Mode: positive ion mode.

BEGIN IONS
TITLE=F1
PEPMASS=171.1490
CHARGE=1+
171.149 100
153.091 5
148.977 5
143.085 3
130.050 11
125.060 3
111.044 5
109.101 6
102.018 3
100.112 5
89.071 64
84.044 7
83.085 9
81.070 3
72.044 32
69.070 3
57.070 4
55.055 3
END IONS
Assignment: C9H19N2O+; most likely C9H18N2O as [M+H]+. No structure assigned. tR 7.0 min.
Peaks: 55.055: C4H7+ | 57.070: C4H9+ | 69.070: C5H9+ | 72.044: C3H6NO+ loss of C6H13N | 81.070: C6H9+ loss of C3H10N2O | 83.085: C6H11+ loss of C3H8N2O | 84.044: C4H6NO+ loss of C5H13N | 89.071: C3H9N2O+ loss of C6H10 | 100.112: C6H14N+ loss of C3H5NO | 109.101: C8H13+ loss of CH6N2O | 171.149: C9H19N2O+ precursor
Ranked candidates for C9H18N2O [M+H]+: 3-Cyclohexyl-1,1-dimethylurea, CN(C)C(=O)NC1CCCCC1 (14%) | none of these (86%)

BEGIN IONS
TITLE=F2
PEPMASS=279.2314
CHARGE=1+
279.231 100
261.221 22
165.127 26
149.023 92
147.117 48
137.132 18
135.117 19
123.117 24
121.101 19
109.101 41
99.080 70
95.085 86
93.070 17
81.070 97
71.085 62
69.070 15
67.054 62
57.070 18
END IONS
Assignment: Ion formula C18H31O2+; adduct and structure open. tR 7.0 min.
Peaks: 57.070: C4H9+ | 67.054: C5H7+ | 69.070: C5H9+ | 71.085: C5H11+ | 81.070: C6H9+ | 93.070: C7H9+ | 95.085: C7H11+ | 99.080: C6H11O+ | 109.101: C8H13+ | 121.101: C9H13+ | 123.117: C9H15+ | 135.117: C10H15+ | 137.132: C10H17+ | 147.117: C11H15+ | 165.127: C11H17O+ | 261.221: C18H29O+ loss of H2O | 279.231: C18H31O2+ precursor

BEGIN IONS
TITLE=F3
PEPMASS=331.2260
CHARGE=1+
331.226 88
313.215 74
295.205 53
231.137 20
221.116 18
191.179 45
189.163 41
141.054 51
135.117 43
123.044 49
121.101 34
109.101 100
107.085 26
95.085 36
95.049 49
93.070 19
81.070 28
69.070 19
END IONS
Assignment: C21H31O3+; most likely C21H30O3 as [M+H]+. No structure assigned. Class: Prenol lipids. tR 7.0 min.
Peaks: 69.070: C5H9+ | 81.070: C6H9+ | 93.070: C7H9+ | 95.049: C6H7O+ | 95.085: C7H11+ | 107.085: C8H11+ | 109.101: C8H13+ | 121.101: C9H13+ | 123.044: C7H7O2+ | 135.117: C10H15+ | 141.054: C7H9O3+ | 189.163: C14H21+ | 191.179: C14H23+ | 231.137: C15H19O2+ | 295.205: C21H27O+ loss of 2 H2O | 313.215: C21H29O2+ loss of H2O | 331.226: C21H31O3+ precursor

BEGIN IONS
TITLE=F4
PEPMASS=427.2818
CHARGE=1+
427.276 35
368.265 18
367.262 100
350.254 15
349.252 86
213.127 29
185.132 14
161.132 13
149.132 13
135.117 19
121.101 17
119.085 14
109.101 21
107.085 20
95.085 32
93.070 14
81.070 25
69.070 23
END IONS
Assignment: Ion formula C27H39O4+; adduct and structure open. tR 7.0 min.
Peaks: 69.070: C5H9+ | 81.070: C6H9+ | 93.070: C7H9+ | 95.085: C7H11+ | 107.085: C8H11+ | 109.101: C8H13+ | 119.085: C9H11+ | 121.101: C9H13+ | 135.117: C10H15+ | 149.132: C11H17+ | 161.132: C12H17+ | 185.132: C14H17+ | 213.127: C15H17O+ | 349.252: C25H33O+ loss of C2H6O3 | 367.262: C25H35O2+ loss of C2H4O2

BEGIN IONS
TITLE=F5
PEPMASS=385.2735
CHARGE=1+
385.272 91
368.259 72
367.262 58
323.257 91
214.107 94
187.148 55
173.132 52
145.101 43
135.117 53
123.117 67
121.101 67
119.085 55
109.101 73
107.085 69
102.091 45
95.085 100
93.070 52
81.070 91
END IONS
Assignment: Ion formula C25H37O3+; adduct and structure open. tR 7.0 min.
Peaks: 81.070: C6H9+ | 93.070: C7H9+ | 95.085: C7H11+ | 107.085: C8H11+ | 109.101: C8H13+ | 119.085: C9H11+ | 121.101: C9H13+ | 123.117: C9H15+ | 135.117: C10H15+ | 145.101: C11H13+ | 173.132: C13H17+ | 187.148: C14H19+ | 367.262: C25H35O2+ loss of H2O | 385.272: C25H37O3+ precursor

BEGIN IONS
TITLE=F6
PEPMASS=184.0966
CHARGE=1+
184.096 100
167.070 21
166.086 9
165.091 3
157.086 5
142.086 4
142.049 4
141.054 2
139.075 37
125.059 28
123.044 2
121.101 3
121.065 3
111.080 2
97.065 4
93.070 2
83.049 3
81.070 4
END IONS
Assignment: C9H14NO3+; most likely C9H13NO3 as [M+H]+. No structure assigned. tR 7.1 min.
Peaks: 81.070: C6H9+ | 83.049: C5H7O+ | 93.070: C7H9+ loss of C2H5NO3 | 97.065: C6H9O+ loss of C3H5NO2 | 111.080: C7H11O+ loss of C2H3NO2 | 121.065: C8H9O+ loss of CH5NO2 | 123.044: C7H7O2+ loss of C2H7NO | 125.059: C7H9O2+ loss of C2H5NO | 139.075: C8H11O2+ loss of CH3NO | 141.054: C7H9O3+ loss of C2H5N | 142.049: C6H8NO3+ loss of C3H6 | 142.086: C7H12NO2+ loss of C2H2O | 157.086: C8H13O3+ loss of HCN | 166.086: C9H12NO2+ loss of H2O | 167.070: C9H11O3+ loss of NH3 | 184.096: C9H14NO3+ precursor
Ranked candidates for C9H13NO3 [M+H]+: 3-Aipta, CC(=O)C1=C(O)C(C(C)C)NC1=O (15%) | none of these (85%)

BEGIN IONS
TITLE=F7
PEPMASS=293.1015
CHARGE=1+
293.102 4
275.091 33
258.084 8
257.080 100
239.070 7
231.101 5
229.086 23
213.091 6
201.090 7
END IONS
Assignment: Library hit: Altenuene; C15H16O6; [M+H]+; COc1cc(O)c2c(c1)C1=CC(O)C(O)CC1(C)OC2=O. tR 7.1 min.
Peaks: 201.090: C13H13O2+ loss of C2H4O4 | 213.091: C14H13O2+ loss of CH4O4 | 229.086: C14H13O3+ loss of CH2O2 + H2O | 231.101: C14H15O3+ loss of CH2O3 | 239.070: C15H11O3+ loss of 3 H2O | 257.080: C15H13O4+ loss of 2 H2O | 275.091: C15H15O5+ loss of H2O | 293.102: C15H17O6+ precursor

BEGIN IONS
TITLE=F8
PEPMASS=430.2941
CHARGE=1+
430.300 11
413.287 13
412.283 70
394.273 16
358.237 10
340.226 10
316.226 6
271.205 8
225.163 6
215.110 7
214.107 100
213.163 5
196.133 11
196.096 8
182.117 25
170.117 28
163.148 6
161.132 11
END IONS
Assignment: [M+H]+ of C26H39NO4; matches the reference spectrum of CCC(C)c1c(O)c(C(=O)C2C3C(C)CC(C)CC3C=CC2C2(C)OC2C)c(O)n1C. tR 7.1 min.
Peaks: 161.132: C12H17+ | 163.148: C12H19+ | 170.117: C9H16NO2+ (*c1c(O)c(C(C)CC)n(C)c1O) | 182.117: C10H16NO2+ | 196.096: C10H14NO3+ (*C(=O)c1c(O)c(C(C)CC)n(C)c1O) | 196.133: C11H18NO2+ | 213.163: C16H21+ | 214.107: C10H16NO4+ | 225.163: C17H21+ | 316.226: C20H30NO2+ | 340.226: C22H30NO2+ loss of C4H10O2 | 358.237: C22H32NO3+ (*C1C=CC2CC(C)CC(C)C2C1C(=O)c1c(O)c(C(C)CC)n(C)c1O) | 394.273: C26H36NO2+ loss of 2 H2O | 412.283: C26H38NO3+ loss of H2O

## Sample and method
Source: Alternaria
MS platform: Q Exactive
Study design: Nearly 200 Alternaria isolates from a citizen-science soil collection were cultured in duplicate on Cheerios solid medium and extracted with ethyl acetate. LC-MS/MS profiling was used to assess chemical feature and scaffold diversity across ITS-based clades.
Sample metadata: time: 3 weeks; method: C18 reverse phase, positive ESI, Q Exactive; material: fungal culture extract; extract: ethyl acetate
Dataset: Chemical and Genetic Fungal Diversity
Accession: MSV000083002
